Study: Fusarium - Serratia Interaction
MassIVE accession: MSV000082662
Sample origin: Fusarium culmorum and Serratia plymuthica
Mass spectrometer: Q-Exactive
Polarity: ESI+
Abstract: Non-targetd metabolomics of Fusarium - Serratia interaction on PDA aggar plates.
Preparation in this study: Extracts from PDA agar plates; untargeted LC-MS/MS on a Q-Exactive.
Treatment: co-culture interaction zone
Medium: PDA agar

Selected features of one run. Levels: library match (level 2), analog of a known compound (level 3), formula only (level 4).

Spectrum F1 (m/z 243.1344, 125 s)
243.135:100[C11H19N2O4+ precursor] 88.040:98[C3H6NO2+] 225.124:69[C11H17N2O3+ (loss of H2O)] 86.097:54[C5H12N+] 197.129:44[C10H17N2O2+ (loss of CH2O2)] 144.102:39[C7H14NO2+ (loss of C4H5NO2)] 225.089:38 173.129:34[C8H17N2O2+ (loss of C3H2O2)] 112.039:27[C5H6NO2+] 215.139:21[C10H19N2O3+ (loss of CO)] 226.108:21[C11H16NO4+ (loss of NH3)] 132.102:19[C6H14NO2+] 127.123:19[C7H15N2+] 151.087:18[C8H11N2O+ (loss of C3H8O3)]
Interpretation: Likely formula C11H18N2O4 ([M+H]+, ion C11H19N2O4+).

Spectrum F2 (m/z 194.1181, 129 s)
194.118:100[C11H16NO2+ precursor] 135.044:48[C8H7O2+ (loss of C3H9N)] 107.049:3[C7H7O+ (loss of C4H9NO)]
Interpretation: The ion is C11H16NO2+.

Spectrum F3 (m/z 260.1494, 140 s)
214.144:100[C11H20NO3+ (loss of CH2O2)] 260.149:33[C12H22NO5+ precursor] 196.133:16[C11H18NO2+ (loss of CH2O2 + H2O)] 86.097:12[C5H12N+] 242.139:8[C12H20NO4+ (loss of H2O)] 128.071:7[C6H10NO2+] 140.070:6[C7H10NO2+] 127.063:4 116.071:3 168.138:3 132.102:3 111.044:2 145.073:2 117.055:2
Interpretation: Likely formula C12H21NO5 ([M+H]+, ion C12H22NO5+).

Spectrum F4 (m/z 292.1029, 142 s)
246.097:100[C10H16NO6+ (loss of CH2O2)] 171.089:96 142.086:66[C7H12NO2+] 274.093:62[C11H16NO7+ (loss of H2O)] 292.102:60[C11H18NO8+ precursor] 228.087:53[C10H14NO5+ (loss of CH2O2 + H2O)] 114.091:50[C6H12NO+] 126.091:48[C7H12NO+] 188.092:41[C8H14NO4+] 182.081:34[C9H12NO3+] 228.123:24 158.082:22[C7H12NO3+] 101.060:22[C5H9O2+] 200.091:21[C9H14NO4+ (loss of C2H4O4)]
Interpretation: The ion is C11H18NO8+.

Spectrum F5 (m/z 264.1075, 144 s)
200.092:100[C9H14NO4+ (loss of CH2O2 + H2O)] 172.097:24[C8H14NO3+ (loss of C2H4O4)] 154.086:10[C8H12NO2+] 246.097:7[C10H16NO6+ (loss of H2O)] 112.076:6[C6H10NO+] 126.091:3 182.081:3 144.102:3 228.087:3 116.107:2
Interpretation: Likely formula C10H17NO7 ([M+H]+, ion C10H18NO7+). Likely class: Carboxylic acids and derivatives.
Structure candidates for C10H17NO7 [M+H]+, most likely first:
- CC(C)C(NC(C(=O)O)C(O)CC(=O)O)C(=O)O (in silico): 9%
- O=C(O)CCCCC(NC(CO)C(=O)O)C(=O)O (in silico): 4%
- CC(C)C(O)C(NC(CC(=O)O)C(=O)O)C(=O)O (in silico): 3%
- CC(C)CC(NC(C(=O)O)C(O)C(=O)O)C(=O)O (in silico): 3%
- other: 81%

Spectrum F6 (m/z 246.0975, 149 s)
200.092:100[C9H14NO4+ (loss of CH2O2)] 172.097:33[C8H14NO3+ (loss of C2H2O3)] 154.086:16[C8H12NO2+ (loss of C2H4O4)] 112.076:11[C6H10NO+] 182.100:6 126.091:5[C7H12NO+] 182.081:5[C9H12NO3+ (loss of CH2O2 + H2O)] 144.102:4[C7H14NO2+] 94.065:4 246.098:3[C10H16NO6+ precursor] 114.092:2 116.107:2
Interpretation: The ion is C10H16NO6+.

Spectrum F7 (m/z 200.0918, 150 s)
200.092:100[C9H14NO4+ precursor] 154.086:62[C8H12NO2+ (loss of CH2O2)] 172.097:59[C8H14NO3+ (loss of CO)] 112.076:25[C6H10NO+ (loss of C3H4O3)] 126.091:18[C7H12NO+ (loss of C2H2O3)] 128.951:18 146.962:16 144.102:14[C7H14NO2+ (loss of C2O2)] 116.107:12[C6H14NO+ (loss of C3O3)] 158.081:11[C7H12NO3+ (loss of C2H2O)] 94.065:10[C6H8N+] 158.961:9 182.081:9[C9H12NO3+ (loss of H2O)] 98.060:7[C5H8NO+]
Interpretation: The ion is C9H14NO4+. Co-elutes with F6, which gives this ion as a fragment: possibly formed in the source.

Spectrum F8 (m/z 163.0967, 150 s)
85.065:100[C5H9O+ (loss of C2H6O3)] 113.060:91[C6H9O2+ (loss of CH6O2)] 95.049:10[C6H7O+ (loss of CH8O3)] 131.070:7[C6H11O3+ (loss of CH4O)] 139.982:3
Interpretation: Likely formula C7H14O4 ([M+H]+, ion C7H15O4+).

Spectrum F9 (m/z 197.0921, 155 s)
127.087:100[C6H11N2O+ (loss of C3H2O2)] 197.092:41[C9H13N2O3+ precursor] 99.092:29[C5H11N2+ (loss of C4H2O3)] 155.082:18[C7H11N2O2+ (loss of C2H2O)] 85.040:12[C3H5N2O+] 82.065:9[C5H8N+] 113.034:7[C4H5N2O2+ (loss of C5H8O)] 89.042:3 169.134:3 160.920:2 179.118:2
Interpretation: The ion is C9H13N2O3+.

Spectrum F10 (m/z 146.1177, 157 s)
86.097:100[C5H12N+ (loss of C2H4O2)] 104.107:60[C5H14NO+ (loss of C2H2O)] 128.107:55[C7H14NO+ (loss of H2O)] 146.118:22[C7H16NO2+ precursor] 87.081:18[C5H11O+ (loss of C2H5NO)] 100.076:12[C5H10NO+ (loss of C2H6O)] 86.068:5 114.063:5 85.065:2 128.019:2
Interpretation: The ion is C7H16NO2+.

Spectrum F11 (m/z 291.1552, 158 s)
273.145:100[C12H21N2O5+ (loss of H2O)] 132.066:52[C5H10NO3+] 259.129:39[C11H19N2O5+ (loss of CH4O)] 182.101:19 291.157:17[C12H23N2O6+ precursor] 213.123:14[C10H17N2O3+ (loss of C2H6O3)] 227.139:11[C11H19N2O3+ (loss of CH2O2 + H2O)] 181.097:10[C9H13N2O2+] 195.113:7[C10H15N2O2+ (loss of C2H8O4)] 255.136:6 196.097:3 246.098:3 86.096:3 100.039:2
Interpretation: Likely formula C12H22N2O6 ([M+H]+, ion C12H23N2O6+).

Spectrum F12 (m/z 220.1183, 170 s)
90.055:100[C3H8NO2+] 220.118:48[C9H18NO5+ precursor] 202.107:44[C9H16NO4+ (loss of H2O)] 184.097:31[C9H14NO3+ (loss of 2 H2O)] 116.034:18[C4H6NO3+ (piece *C(=O)NCCC(=O)O)] 124.076:13[C7H10NO+ (loss of C2H8O4)] 142.086:8[C7H12NO2+ (loss of C2H6O3)] 103.075:8[C5H11O2+ (piece *C(O)C(C)(C)CO)] 98.024:8[C4H4NO2+] 85.065:7[C5H9O+] 95.049:4[C6H7O+] 174.113:4[C8H16NO3+ (loss of CH2O2)] 160.097:3[C7H14NO3+ (piece *CNC(=O)C(O)C(C)(C)CO)] 166.086:3[C9H12NO2+ (loss of 3 H2O)]
Interpretation: pantothenic acid, C9H17NO5, [M+H]+, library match (level 2). SMILES CC(C)(CO)C(O)C(=O)NCCC(=O)O

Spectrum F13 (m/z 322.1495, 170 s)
133.050:100[C5H9O4+] 88.039:40[C3H6NO2+] 276.144:32[C12H22NO6+ (loss of CH2O2)] 144.102:27[C7H14NO2+] 258.134:17[C12H20NO5+ (loss of CH2O2 + H2O)] 322.150:12[C13H24NO8+ precursor] 87.044:7[C4H7O2+] 115.039:7[C5H7O3+] 281.022:6 161.045:6[C6H9O5+] 98.097:5[C6H12N+] 116.107:2 276.116:2 83.013:2
Interpretation: Likely formula C13H23NO8 ([M+H]+, ion C13H24NO8+).

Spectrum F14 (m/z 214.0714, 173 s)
214.072:100[C9H12NO5+ precursor] 196.060:86[C9H10NO4+ (loss of H2O)] 150.055:65[C8H8NO2+ (loss of CH2O2 + H2O)] 168.066:55[C8H10NO3+ (loss of CH2O2)] 141.000:52 158.027:37 122.060:22[C7H8NO+ (loss of C2H4O4)] 84.045:21[C4H6NO+] 85.029:14[C4H5O2+] 154.050:14[C7H8NO3+ (loss of C2H4O2)] 126.055:9[C6H8NO2+ (loss of C3H4O3)] 95.049:9[C6H7O+] 149.941:5 98.060:4[C5H8NO+]
Interpretation: The ion is C9H12NO5+. Likely class: Carboxylic acids and derivatives.

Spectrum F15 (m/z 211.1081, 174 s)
141.102:100[C7H13N2O+ (loss of C3H2O2)] 169.097:39[C8H13N2O2+ (loss of C2H2O)] 211.108:35[C10H15N2O3+ precursor] 113.107:28[C6H13N2+ (loss of C4H2O3)] 85.040:25[C3H5N2O+] 113.035:15[C4H5N2O2+ (loss of C6H10O)] 96.081:6[C6H10N+]
Interpretation: The ion is C10H15N2O3+.
Structure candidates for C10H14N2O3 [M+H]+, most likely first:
- 1-acetyl-3-(2-methylpropylidene)piperazine-2,5-dione, CC(=O)N1CC(=O)NC(=CC(C)C)C1=O: 11%
- other: 89%

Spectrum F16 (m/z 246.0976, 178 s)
200.092:100[C9H14NO4+ (loss of CH2O2)] 172.097:36[C8H14NO3+ (loss of C2H2O3)] 112.076:30[C6H10NO+] 182.101:15 154.087:12[C8H12NO2+ (loss of C2H4O4)] 168.066:9[C8H10NO3+ (loss of C2H6O3)] 144.102:9[C7H14NO2+] 100.076:8[C5H10NO+] 140.071:5[C7H10NO2+] 158.082:5[C7H12NO3+ (loss of C3H4O3)] 228.088:5[C10H14NO5+ (loss of H2O)] 126.055:5[C6H8NO2+] 186.076:5[C8H12NO4+ (loss of C2H4O2)] 126.092:4[C7H12NO+]
Interpretation: The ion is C10H16NO6+. Likely class: Carboxylic acids and derivatives.

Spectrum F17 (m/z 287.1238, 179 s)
287.124:100[C12H19N2O6+ precursor] 269.113:93[C12H17N2O5+ (loss of H2O)] 177.066:69[C9H9N2O2+] 219.077:64[C11H11N2O3+ (loss of CH8O3)] 223.072:54[C10H11N2O4+ (loss of C2H8O2)] 191.082:48[C10H11N2O2+ (loss of C2H8O4)] 255.098:47[C11H15N2O5+ (loss of CH4O)] 259.075:28 205.061:20[C10H9N2O3+ (loss of C2H10O3)] 188.058:19[C10H8N2O2+•] 251.103:16[C12H15N2O4+ (loss of 2 H2O)] 220.084:14[C11H12N2O3+•] 138.037:13 241.064:13
Interpretation: Likely formula C12H18N2O6 ([M+H]+, ion C12H19N2O6+).

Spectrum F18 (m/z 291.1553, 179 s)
273.145:100[C12H21N2O5+ (loss of H2O)] 132.066:65[C5H10NO3+] 259.129:48[C11H19N2O5+ (loss of CH4O)] 291.156:29[C12H23N2O6+ precursor] 213.124:20[C10H17N2O3+ (loss of C2H6O3)] 227.140:14[C11H19N2O3+ (loss of CH2O2 + H2O)] 195.112:11[C10H15N2O2+ (loss of C2H8O4)] 196.096:9[C10H14NO3+ (loss of C2H9NO3)] 182.101:9 255.134:8[C12H19N2O4+ (loss of 2 H2O)] 86.097:8[C5H12N+] 114.055:3 241.118:3 86.060:2
Interpretation: Likely formula C12H22N2O6 ([M+H]+, ion C12H23N2O6+). Likely class: Carboxylic acids and derivatives.

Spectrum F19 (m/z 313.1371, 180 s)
313.137:100[C12H22N2NaO6+ precursor] 281.110:72[C11H18N2NaO5+ (loss of CH4O)] 267.134:8 266.911:8 169.098:8[C8H13N2O2+] 248.900:7 281.079:5 277.118:4 203.053:4[C6H12NaO6+] 220.906:3 84.960:2 294.928:2 210.922:2 178.162:2
Interpretation: Likely formula C12H22N2O6 ([M+Na]+, ion C12H22N2NaO6+). Another ion of the same compound would help confirm this.

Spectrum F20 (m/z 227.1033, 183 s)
116.071:100[C5H10NO2+] 209.092:74[C10H13N2O3+ (loss of H2O)] 181.097:58[C9H13N2O2+ (loss of CH2O2)] 84.045:57[C4H6NO+] 227.103:37[C10H15N2O4+ precursor] 153.102:16[C8H13N2O+ (loss of C2H2O3)]
Interpretation: Likely formula C10H14N2O4 ([M+H]+, ion C10H15N2O4+). Likely class: Carboxylic acids and derivatives.
Structure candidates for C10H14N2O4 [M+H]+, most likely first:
- PyroGlu-Pro, O=C1CCC(C(=O)N2CCCC2C(=O)O)N1: 45%
- CC1=NC(C(=O)N2CCCC2C(=O)O)CO1: 5%
- Cyclo(Pro-Glu), O=C(O)CCC1NC(=O)C2CCCN2C1=O: 3%
- other: 47%

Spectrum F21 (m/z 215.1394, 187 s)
169.134:100[C9H17N2O+ (loss of CH2O2)] 141.066:90[C6H9N2O2+ (loss of C4H10O)] 141.102:80[C7H13N2O+ (loss of C3H6O2)] 197.129:74[C10H17N2O2+ (loss of H2O)] 215.139:74[C10H19N2O3+ precursor] 116.071:38[C5H10NO2+ (loss of C5H9NO)] 85.040:36[C3H5N2O+] 86.097:33[C5H12N+] 113.071:33[C5H9N2O+] 187.144:28[C9H19N2O2+ (loss of CO)] 101.071:21[C4H9N2O+] 109.040:16[C5H5N2O+] 84.960:14 176.939:9
Interpretation: The ion is C10H19N2O3+.

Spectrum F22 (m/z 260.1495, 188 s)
214.144:100[C11H20NO3+ (loss of CH2O2)] 260.149:43[C12H22NO5+ precursor] 196.133:17[C11H18NO2+ (loss of CH2O2 + H2O)] 86.097:12[C5H12N+] 140.071:9[C7H10NO2+] 242.139:8 132.102:4[C6H14NO2+] 127.063:4 168.139:4[C10H18NO+ (loss of C2H4O4)] 145.073:3 128.070:3[C6H10NO2+] 111.044:3[C6H7O2+] 84.081:2
Interpretation: Level 3: related to the [M+H]+ ion of a known compound, CC(C)CC(NCCCCCC(=O)O)C(=O)O, with +O -H2 (+13.9793 Da). 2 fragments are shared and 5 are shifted. Likely C12H21NO5, observed as [M+H]+. Suggests CH2 oxidized to a carbonyl. Treat the relationship as a lead only.

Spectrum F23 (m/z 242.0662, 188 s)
196.061:100[C9H10NO4+ (loss of CH2O2)] 150.055:60[C8H8NO2+ (loss of C2H4O4)] 214.071:44[C9H12NO5+ (loss of CO)] 178.050:24[C9H8NO3+ (loss of CH2O2 + H2O)] 168.066:20[C8H10NO3+ (loss of C2H2O3)] 122.060:19[C7H8NO+] 84.045:8[C4H6NO+] 85.028:7[C4H5O2+] 124.039:2
Interpretation: The ion is C10H12NO6+.
Structure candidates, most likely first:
- O=C(O)CCC(C(=O)O)N1C(=O)CCC1C(=O)O as [M+H-H2O]+ (in silico): 16%
- 2-(4-carboxy-2-oxopyrrolidin-1-yl)pentanedioic acid, O=C(O)CCC(C(=O)O)N1CC(C(=O)O)CC1=O as [M+H-H2O]+: 5%
- 2-(3-methyl-2,5-dioxopyrrol-1-yl)pentanedioic acid, CC1=CC(=O)N(C(CCC(=O)O)C(=O)O)C1=O as [M+H]+: 4%
- other: 75%

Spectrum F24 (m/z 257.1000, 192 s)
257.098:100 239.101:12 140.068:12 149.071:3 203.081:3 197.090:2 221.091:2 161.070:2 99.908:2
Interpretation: No annotation.

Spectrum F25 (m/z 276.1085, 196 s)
188.055:100[C7H10NO5+ (loss of C4H8O2)] 128.034:90[C5H6NO3+] 156.029:52[C6H6NO4+] 276.108:50[C11H18NO7+ precursor] 110.024:44[C5H4NO2+] 180.066:34[C9H10NO3+ (loss of C2H8O4)] 230.103:32[C10H16NO5+ (loss of CH2O2)] 198.076:28[C9H12NO4+ (loss of C2H6O3)] 216.087:28[C9H14NO5+ (loss of C2H4O2)] 244.082:27[C10H14NO6+ (loss of CH4O)] 258.096:22[C11H16NO6+ (loss of H2O)] 230.139:16 84.045:13[C4H6NO+] 170.082:12[C8H12NO3+]
Interpretation: The ion is C11H18NO7+. Likely class: Carboxylic acids and derivatives.

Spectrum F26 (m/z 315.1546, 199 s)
315.155:100[C14H23N2O6+ precursor] 297.144:44[C14H21N2O5+ (loss of H2O)] 283.130:19[C13H19N2O5+ (loss of CH4O)] 279.133:17[C14H19N2O4+ (loss of 2 H2O)] 269.150:4[C13H21N2O4+ (loss of CH2O2)] 251.139:3[C13H19N2O3+ (loss of CH2O2 + H2O)] 153.053:3 247.109:3[C13H15N2O3+ (loss of CH8O3)] 152.035:2[C7H6NO3+] 219.112:2[C12H15N2O2+ (loss of C2H8O4)] 237.125:2[C12H17N2O3+ (loss of C2H6O3)] 196.096:2[C10H14NO3+] 124.039:2[C6H6NO2+] 164.044:2
Interpretation: The ion is C14H23N2O6+.

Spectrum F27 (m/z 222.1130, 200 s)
144.081:100[C10H10N+ (loss of C2H6O3)] 222.113:53[C12H16NO3+ precursor] 176.107:48[C11H14NO+ (loss of CH2O2)] 120.081:27[C8H10N+] 194.118:6[C11H16NO2+ (loss of CO)] 117.070:6[C9H9+] 162.092:6[C10H12NO+ (loss of C2H4O2)] 103.055:5[C8H7+] 163.039:3 178.123:3 190.086:3 108.045:2 91.054:2 131.050:2
Interpretation: The ion is C12H16NO3+. Likely class: Carboxylic acids and derivatives.

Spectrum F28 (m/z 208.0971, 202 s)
162.092:100[C10H12NO+ (loss of CH2O2)] 84.960:61 134.097:43[C9H12N+ (loss of C2H2O3)] 144.081:25[C10H10N+ (loss of CH2O2 + H2O)] 105.070:23[C8H9+] 143.997:22 149.060:19[C9H9O2+ (loss of C2H5NO)] 208.097:15[C11H14NO3+ precursor] 125.986:12 102.970:12 103.054:5[C8H7+] 120.081:5[C8H10N+ (loss of C3H4O3)] 131.049:4[C9H7O+ (loss of C2H7NO2)] 133.065:2
Interpretation: The ion is C11H14NO3+.

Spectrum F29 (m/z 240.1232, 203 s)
162.092:100[C10H12NO+ (loss of C2H6O3)] 144.081:84[C10H10N+ (loss of C2H8O4)] 222.113:46[C12H16NO3+ (loss of H2O)] 176.107:43[C11H14NO+ (loss of CH2O2 + H2O)] 208.097:42[C11H14NO3+ (loss of CH4O)] 195.123:30 120.081:21[C8H10N+] 134.096:19[C9H12N+] 152.070:16[C8H10NO2+ (loss of C4H8O2)] 212.091:13[C10H14NO4+ (loss of C2H4)] 240.122:11[C12H18NO4+ precursor] 105.070:11[C8H9+] 89.060:11[C4H9O2+] 133.086:9[C6H13O3+]
Interpretation: Likely formula C12H17NO4 ([M+H]+, ion C12H18NO4+).
Structure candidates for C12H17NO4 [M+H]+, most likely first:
- COC(O)CNC(Cc1ccccc1)C(=O)O (in silico): 16%
- other: 84%

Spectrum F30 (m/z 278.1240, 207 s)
214.108:100[C10H16NO4+ (loss of CH2O2 + H2O)] 158.045:25[C6H8NO4+] 232.118:23[C10H18NO5+ (loss of CH2O2)] 146.045:21[C5H8NO4+] 186.113:18[C9H16NO3+ (loss of C2H4O4)] 260.113:14[C11H18NO6+ (loss of H2O)] 230.066:12[C9H12NO6+ (loss of C2H8O)] 130.050:10[C5H8NO3+] 184.060:6[C8H10NO4+ (loss of C3H10O3)] 196.097:4[C10H14NO3+ (loss of CH6O4)] 214.128:4 172.061:3 86.097:3 232.062:2
Interpretation: Likely formula C11H19NO7 ([M+H]+, ion C11H20NO7+).
Structure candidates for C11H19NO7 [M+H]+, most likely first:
- CC(C)CC(NC(C(=O)O)C(O)CC(=O)O)C(=O)O (in silico): 13%
- CC(C)CC(NC(CC(O)C(=O)O)C(=O)O)C(=O)O (in silico): 6%
- other: 81%
